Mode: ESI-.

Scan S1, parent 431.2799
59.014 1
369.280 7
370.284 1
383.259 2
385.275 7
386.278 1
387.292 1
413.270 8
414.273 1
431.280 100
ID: The ion is C26H39O5-. Energy setting: 27.5.
Assigned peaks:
- 59.014: C2H3O2-
- 369.280: C25H37O2- (loss of CH2O3)
- 385.275: C25H37O3- (loss of CH2O2)
- 387.292: C25H39O3- (loss of CO2)
- 413.270: C26H37O4- (loss of H2O)
- 431.280: precursor

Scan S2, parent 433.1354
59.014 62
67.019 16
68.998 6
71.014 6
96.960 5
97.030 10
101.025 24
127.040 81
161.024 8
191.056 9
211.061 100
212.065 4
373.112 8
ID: Likely formula C16H22O10 ([M+CH3COO]-, ion C18H25O12-). Energy setting: 27.5.
Ranked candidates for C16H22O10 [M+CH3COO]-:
- Citrifoside, COC(=O)C1=COC(OC2OC(CO)C(O)C(O)C2O)C2C(O)C=CC12: 22%
- something else: 78%
Assigned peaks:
- 59.014: C2H3O2-
- 67.019: C4H3O-
- 68.998: C3HO2-
- 71.014: C3H3O2-
- 97.030: C5H5O2-
- 101.025: C4H5O3-
- 127.040: C6H7O3-
- 161.024: C9H5O3-
- 191.056: C7H11O6-
- 211.061: C10H11O5-

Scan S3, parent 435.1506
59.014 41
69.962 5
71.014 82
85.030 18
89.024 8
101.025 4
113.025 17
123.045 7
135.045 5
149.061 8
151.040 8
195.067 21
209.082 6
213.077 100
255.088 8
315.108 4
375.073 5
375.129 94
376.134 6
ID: Likely formula C16H24O10 ([M+CH3COO]-, ion C18H27O12-). Energy setting: 27.5.
Ranked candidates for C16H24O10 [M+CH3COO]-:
- ixoroside, CC1(O)CC(O)C2C(C=O)=COC(OC3OC(CO)C(O)C(O)C3O)C21: 5%
- Euphroside, CC1(O)CCC2(O)C(C=O)=COC(OC3OC(CO)C(O)C(O)C3O)C12: 5%
- CC12OC1(CO)C1C(OC3OC(CO)C(O)C(O)C3O)OC=CC1C2O: 3%
- something else: 87%
Assigned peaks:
- 59.014: C2H3O2-
- 71.014: C3H3O2-
- 85.030: C4H5O2-
- 89.024: C3H5O3-
- 101.025: C4H5O3-
- 113.025: C5H5O3-
- 123.045: C7H7O2-
- 135.045: C8H7O2-
- 149.061: C9H9O2-
- 151.040: C8H7O3-
- 195.067: C10H11O4-
- 209.082: C11H13O4-
- 213.077: C10H13O5-
- 255.088: C12H15O6- (loss of C6H12O6)

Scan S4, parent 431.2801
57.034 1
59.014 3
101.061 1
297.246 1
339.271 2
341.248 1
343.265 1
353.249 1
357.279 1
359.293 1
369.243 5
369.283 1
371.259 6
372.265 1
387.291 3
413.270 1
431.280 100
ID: The ion is C26H39O5-. Energy setting: 27.5.
Assigned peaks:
- 57.034: C3H5O-
- 59.014: C2H3O2-
- 101.061: C5H9O2-
- 339.271: C24H35O- (loss of C2H4O4)
- 343.265: C23H35O2- (loss of C3H4O3)
- 353.249: C24H33O2- (loss of C2H6O3)
- 371.259: C24H35O3- (loss of C2H4O2)
- 387.291: C25H39O3- (loss of CO2)
- 413.270: C26H37O4- (loss of H2O)
- 431.280: precursor

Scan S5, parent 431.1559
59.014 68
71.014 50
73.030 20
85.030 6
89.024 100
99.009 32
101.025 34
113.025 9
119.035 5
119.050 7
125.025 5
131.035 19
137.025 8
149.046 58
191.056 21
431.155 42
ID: osmanthuside H, C19H28O11, [M-H]-, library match (level 2). SMILES C(COC1OC(COC2OCC(O)(CO)C2O)C(O)C(O)C1O)c1ccc(O)cc1 No standard was run, so an isomer is possible. Energy setting: 27.5.
Assigned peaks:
- 59.014: C2H3O2-
- 71.014: C3H3O2-
- 73.030: C3H5O2-
- 85.030: C4H5O2-
- 89.024: C3H5O3-
- 99.009: C4H3O3-
- 101.025: C4H5O3-
- 113.025: C5H5O3-
- 119.035: C4H7O4-
- 119.050: C8H7O-
- 125.025: C6H5O3-
- 131.035: C5H7O4-
- 149.046: C5H9O5-
- 191.056: C7H11O6-
- 431.155: precursor

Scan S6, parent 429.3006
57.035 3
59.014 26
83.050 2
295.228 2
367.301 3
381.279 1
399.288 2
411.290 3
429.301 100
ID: The ion is best explained as C27H41O4-. Energy setting: 27.5.
Assigned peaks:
- 57.035: C3H5O-
- 59.014: C2H3O2-
- 83.050: C5H7O-
- 295.228: C18H31O3- (loss of C9H10O)
- 367.301: C26H39O- (loss of CH2O3)
- 411.290: C27H39O3- (loss of H2O)
- 429.301: precursor

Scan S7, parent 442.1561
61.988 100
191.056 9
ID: Level 4: C16H28NO13-. Energy setting: 27.5.
Assigned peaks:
- 191.056: C7H11O6-

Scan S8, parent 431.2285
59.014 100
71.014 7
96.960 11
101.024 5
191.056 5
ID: The ion is C21H35O9-. Energy setting: 27.5.
Assigned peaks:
- 59.014: C2H3O2-
- 71.014: C3H3O2-
- 101.024: C4H5O3-
- 191.056: C7H11O6-

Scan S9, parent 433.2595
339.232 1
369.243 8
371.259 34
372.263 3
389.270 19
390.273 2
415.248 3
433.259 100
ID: Likely formula C25H38O6 ([M-H]-, ion C25H37O6-). Energy setting: 27.5.
Ranked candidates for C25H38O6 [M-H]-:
- CC1(CO)CCCC2(C)C1CCC1(C)C3CC(C4=CC(=O)OC4O)OC(O)C3CCC12: 5%
- CC1(CO)CCCC2(C)C1CCC1(C)C3CC(O)C45CC(=O)OC4OC(O5)C3CCC12: 5%
- something else: 90%
Assigned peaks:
- 369.243: C24H33O3- (loss of CH2O2 + H2O)
- 371.259: C24H35O3- (loss of CH2O3)
- 389.270: C24H37O4- (loss of CO2)
- 433.259: precursor

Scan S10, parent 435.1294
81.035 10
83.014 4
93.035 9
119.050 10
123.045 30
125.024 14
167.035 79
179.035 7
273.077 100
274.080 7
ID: Putatively Phloridzin (C21H24O10, [M-H]-): O=C(CCc1ccc(O)cc1)c1c(O)cc(O)cc1OC1OC(CO)C(O)C(O)C1O No standard was run, so an isomer is possible. Energy setting: 27.5.
Assigned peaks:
- 81.035: C5H5O-
- 83.014: C4H3O2-
- 93.035: C6H5O-
- 119.050: C8H7O-
- 123.045: C7H7O2-
- 125.024: C6H5O3-
- 167.035: C8H7O4-
- 179.035: C9H7O4-
- 273.077: C15H13O5- (loss of C6H10O5)

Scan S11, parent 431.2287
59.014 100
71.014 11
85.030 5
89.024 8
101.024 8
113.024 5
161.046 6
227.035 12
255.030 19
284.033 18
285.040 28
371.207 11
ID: Level 3: related to the [M+HCOO]- ion of Megastigm-5-en-4-one 9-glucoside, CC1=C(CCC(C)OC2OC(CO)C(O)C(O)C2O)C(C)(C)CCC1=O, with +CH2 (+14.0157 Da). So [M+HCOO]- of C20H34O7. Likely change: one more CH2 (methylated form or homolog). The link is tentative. Energy setting: 27.5.
Assigned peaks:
- 59.014: C2H3O2-
- 71.014: C3H3O2-
- 85.030: C4H5O2-
- 89.024: C3H5O3-
- 101.024: C4H5O3-
- 113.024: C5H5O3-
- 161.046: C6H9O5-
- 227.035: C13H7O4-
- 371.207: C19H31O7- (loss of C2H4O2)

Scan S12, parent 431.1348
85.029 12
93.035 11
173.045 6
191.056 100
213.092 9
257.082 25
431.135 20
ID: Likely formula C22H24O9 ([M-H]-, ion C22H23O9-). Class: Organooxygen compounds. Energy setting: 27.5.
Assigned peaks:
- 85.029: C4H5O2-
- 93.035: C6H5O-
- 173.045: C7H9O5-
- 191.056: C7H11O6-
- 213.092: C14H13O2-
- 257.082: C15H13O4- (loss of C7H10O5)
- 431.135: precursor

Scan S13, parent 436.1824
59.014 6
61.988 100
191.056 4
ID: Level 4: C18H30NO11-. Energy setting: 27.5.
Assigned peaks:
- 59.014: C2H3O2-
- 191.056: C7H11O6-

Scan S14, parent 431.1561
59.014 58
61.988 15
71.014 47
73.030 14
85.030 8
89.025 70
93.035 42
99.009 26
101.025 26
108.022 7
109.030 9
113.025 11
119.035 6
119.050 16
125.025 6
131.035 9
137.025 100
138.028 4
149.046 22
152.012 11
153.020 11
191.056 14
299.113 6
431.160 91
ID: Formula C19H28O11 ([M-H]-), rings plus double bonds: 6. No structure assigned. Energy setting: 27.5.
Assigned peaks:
- 59.014: C2H3O2-
- 71.014: C3H3O2-
- 73.030: C3H5O2-
- 85.030: C4H5O2-
- 89.025: C3H5O3-
- 93.035: C6H5O-
- 99.009: C4H3O3-
- 101.025: C4H5O3-
- 109.030: C6H5O2-
- 113.025: C5H5O3-
- 119.035: C4H7O4-
- 119.050: C8H7O-
- 125.025: C6H5O3-
- 131.035: C5H7O4-
- 137.025: C7H5O3-
- 149.046: C5H9O5-
- 152.012: C7H4O4-•
- 153.020: C7H5O4-
- 191.056: C7H11O6-
- 431.160: precursor

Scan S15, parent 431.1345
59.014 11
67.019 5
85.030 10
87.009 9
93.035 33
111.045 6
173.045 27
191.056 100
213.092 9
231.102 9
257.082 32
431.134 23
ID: The ion is C22H23O9-. Class: Organooxygen compounds. Energy setting: 27.5.
Assigned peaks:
- 59.014: C2H3O2-
- 67.019: C4H3O-
- 85.030: C4H5O2-
- 87.009: C3H3O3-
- 93.035: C6H5O-
- 111.045: C6H7O2-
- 173.045: C7H9O5-
- 191.056: C7H11O6-
- 213.092: C14H13O2-
- 231.102: C14H15O3-
- 257.082: C15H13O4- (loss of C7H10O5)
- 431.134: precursor

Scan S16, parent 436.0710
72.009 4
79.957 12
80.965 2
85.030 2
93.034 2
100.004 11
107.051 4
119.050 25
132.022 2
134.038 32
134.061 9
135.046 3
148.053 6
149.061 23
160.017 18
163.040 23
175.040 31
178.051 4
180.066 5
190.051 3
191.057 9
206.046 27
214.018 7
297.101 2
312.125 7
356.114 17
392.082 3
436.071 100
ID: Likely formula C19H19NO9S ([M-H]-, ion C19H18NO9S-). Class: Carboxylic acids and derivatives. Energy setting: 27.5.
Ranked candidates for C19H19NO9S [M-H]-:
- COc1cc(C=CC(=O)NC(Cc2ccc(OS(=O)(=O)O)cc2)C(=O)O)ccc1O (in silico): 13%
- COc1cc(C=CC(=O)NC(Cc2ccc(O)cc2)C(=O)O)ccc1OS(=O)(=O)O (in silico): 4%
- something else: 83%
Assigned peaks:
- 72.009: C2H2NO2-
- 80.965: HO3S-
- 85.030: C4H5O2-
- 93.034: C6H5O-
- 100.004: C3H2NO3-
- 107.051: C7H7O-
- 119.050: C8H7O-
- 134.038: C8H6O2-•
- 134.061: C8H8NO-
- 135.046: C8H7O2-
- 148.053: C9H8O2-•
- 149.061: C9H9O2-
- 163.040: C9H7O3-
- 175.040: C10H7O3-
- 178.051: C9H8NO3-
- 180.066: C9H10NO3-
- 190.051: C10H8NO3-
- 191.057: C7H11O6-
- 206.046: C10H8NO4-
- 214.018: C8H8NO4S-
- 312.125: C18H18NO4- (loss of CO5S)
- 356.114: C19H18NO6- (loss of SO3)
- 392.082: C18H18NO7S- (loss of CO2)
- 436.071: precursor

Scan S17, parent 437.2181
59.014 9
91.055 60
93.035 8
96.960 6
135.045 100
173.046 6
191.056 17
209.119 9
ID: The ion is C23H33O8-. Class: Organooxygen compounds. Energy setting: 27.5.
Assigned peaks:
- 59.014: C2H3O2-
- 91.055: C7H7-
- 93.035: C6H5O-
- 135.045: C8H7O2-
- 173.046: C7H9O5-
- 191.056: C7H11O6-
- 209.119: C12H17O3-

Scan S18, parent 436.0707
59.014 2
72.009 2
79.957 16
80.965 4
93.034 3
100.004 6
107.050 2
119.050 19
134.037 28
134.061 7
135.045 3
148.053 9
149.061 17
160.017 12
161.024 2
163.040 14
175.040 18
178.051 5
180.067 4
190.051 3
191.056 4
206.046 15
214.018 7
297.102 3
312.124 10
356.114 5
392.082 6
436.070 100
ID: Likely formula C19H19NO9S ([M-H]-, ion C19H18NO9S-). Energy setting: 27.5.
Ranked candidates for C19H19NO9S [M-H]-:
- COc1cc(C=CC(=O)NC(Cc2ccc(OS(=O)(=O)O)cc2)C(=O)O)ccc1O (in silico): 13%
- COc1cc(C=CC(=O)NC(Cc2ccc(O)cc2)C(=O)O)ccc1OS(=O)(=O)O (in silico): 4%
- something else: 83%
Assigned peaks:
- 59.014: C2H3O2-
- 72.009: C2H2NO2-
- 80.965: HO3S-
- 93.034: C6H5O-
- 100.004: C3H2NO3-
- 107.050: C7H7O-
- 119.050: C8H7O-
- 134.037: C8H6O2-•
- 134.061: C8H8NO-
- 135.045: C8H7O2-
- 148.053: C9H8O2-•
- 149.061: C9H9O2-
- 161.024: C9H5O3-
- 163.040: C9H7O3-
- 175.040: C10H7O3-
- 178.051: C9H8NO3-
- 180.067: C9H10NO3-
- 190.051: C10H8NO3-
- 191.056: C7H11O6-
- 206.046: C10H8NO4-
- 214.018: C8H8NO4S-
- 297.102: C17H15NO4-•
- 312.124: C18H18NO4- (loss of CO5S)
- 356.114: C19H18NO6- (loss of SO3)
- 392.082: C18H18NO7S- (loss of CO2)
- 436.070: precursor

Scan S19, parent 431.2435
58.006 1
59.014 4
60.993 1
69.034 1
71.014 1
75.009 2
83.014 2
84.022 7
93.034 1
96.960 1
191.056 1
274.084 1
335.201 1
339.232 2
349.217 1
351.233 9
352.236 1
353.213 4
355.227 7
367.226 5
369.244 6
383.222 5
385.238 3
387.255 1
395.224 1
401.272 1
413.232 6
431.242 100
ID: The ion is C25H35O6-. Energy setting: 27.5.
Assigned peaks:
- 59.014: C2H3O2-
- 60.993: CHO3-
- 69.034: C4H5O-
- 71.014: C3H3O2-
- 75.009: C2H3O3-
- 83.014: C4H3O2-
- 93.034: C6H5O-
- 191.056: C7H11O6-
- 349.217: C24H29O2- (loss of CH6O4)
- 351.233: C24H31O2- (loss of CH4O4)
- 353.213: C23H29O3- (loss of C2H6O3)
- 369.244: C24H33O3- (loss of CH2O3)
- 387.255: C24H35O4- (loss of CO2)
- 395.224: C25H31O4- (loss of 2 H2O)
- 431.242: precursor

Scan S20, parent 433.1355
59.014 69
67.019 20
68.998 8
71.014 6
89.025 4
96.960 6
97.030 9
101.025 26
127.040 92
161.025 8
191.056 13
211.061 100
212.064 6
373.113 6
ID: Likely formula C16H22O10 ([M+CH3COO]-, ion C18H25O12-). Energy setting: 27.5.
Ranked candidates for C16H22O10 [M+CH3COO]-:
- Citrifoside, COC(=O)C1=COC(OC2OC(CO)C(O)C(O)C2O)C2C(O)C=CC12: 22%
- something else: 78%
Assigned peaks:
- 59.014: C2H3O2-
- 67.019: C4H3O-
- 68.998: C3HO2-
- 71.014: C3H3O2-
- 89.025: C3H5O3-
- 97.030: C5H5O2-
- 101.025: C4H5O3-
- 127.040: C6H7O3-
- 161.025: C9H5O3-
- 191.056: C7H11O6-
- 211.061: C10H11O5-

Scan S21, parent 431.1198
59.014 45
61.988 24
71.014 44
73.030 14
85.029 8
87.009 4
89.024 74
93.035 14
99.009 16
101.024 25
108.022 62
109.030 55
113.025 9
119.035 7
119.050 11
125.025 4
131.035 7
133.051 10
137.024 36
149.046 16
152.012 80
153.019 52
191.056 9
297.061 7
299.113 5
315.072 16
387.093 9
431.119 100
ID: The ion is C18H23O12-. Class: Organooxygen compounds. Energy setting: 27.5.
Assigned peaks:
- 59.014: C2H3O2-
- 71.014: C3H3O2-
- 73.030: C3H5O2-
- 85.029: C4H5O2-
- 87.009: C3H3O3-
- 89.024: C3H5O3-
- 93.035: C6H5O-
- 99.009: C4H3O3-
- 101.024: C4H5O3-
- 108.022: C6H4O2-•
- 109.030: C6H5O2-
- 113.025: C5H5O3-
- 119.035: C4H7O4-
- 119.050: C8H7O-
- 125.025: C6H5O3-
- 131.035: C5H7O4-
- 133.051: C5H9O4-
- 137.024: C7H5O3-
- 149.046: C5H9O5-
- 152.012: C7H4O4-•
- 153.019: C7H5O4-
- 191.056: C7H11O6-
- 315.072: C13H15O9- (loss of C5H8O3)
- 387.093: C16H19O11- (loss of C2H4O)
- 431.119: precursor

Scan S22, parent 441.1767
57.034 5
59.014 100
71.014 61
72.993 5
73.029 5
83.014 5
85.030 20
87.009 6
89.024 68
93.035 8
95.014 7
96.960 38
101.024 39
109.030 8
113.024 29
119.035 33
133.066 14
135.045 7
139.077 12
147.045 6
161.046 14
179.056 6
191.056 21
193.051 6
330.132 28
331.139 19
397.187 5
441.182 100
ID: C21H30O10, [M-H]-: CC(C=CC1(O)C(C)=CC(=O)CC1(C)COC1OC(CO)C(O)C(O)C1O)=CC(=O)O or an isomer (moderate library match). Energy setting: 27.5.
Assigned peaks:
- 57.034: C3H5O-
- 59.014: C2H3O2-
- 71.014: C3H3O2-
- 73.029: C3H5O2-
- 83.014: C4H3O2-
- 85.030: C4H5O2-
- 89.024: C3H5O3-
- 93.035: C6H5O-
- 95.014: C5H3O2-
- 101.024: C4H5O3-
- 109.030: C6H5O2-
- 113.024: C5H5O3-
- 119.035: C4H7O4-
- 133.066: C9H9O-
- 139.077: C8H11O2-
- 161.046: C6H9O5-
- 179.056: C6H11O6-
- 397.187: C20H29O8- (loss of CO2)
- 441.182: precursor

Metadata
Organism listed for the study: Gardenia jasminoides
Acquired on: Q Exactive
Data set: Reference metabolome of Gardenia jasminoides, several tissues, redundant spectra removed
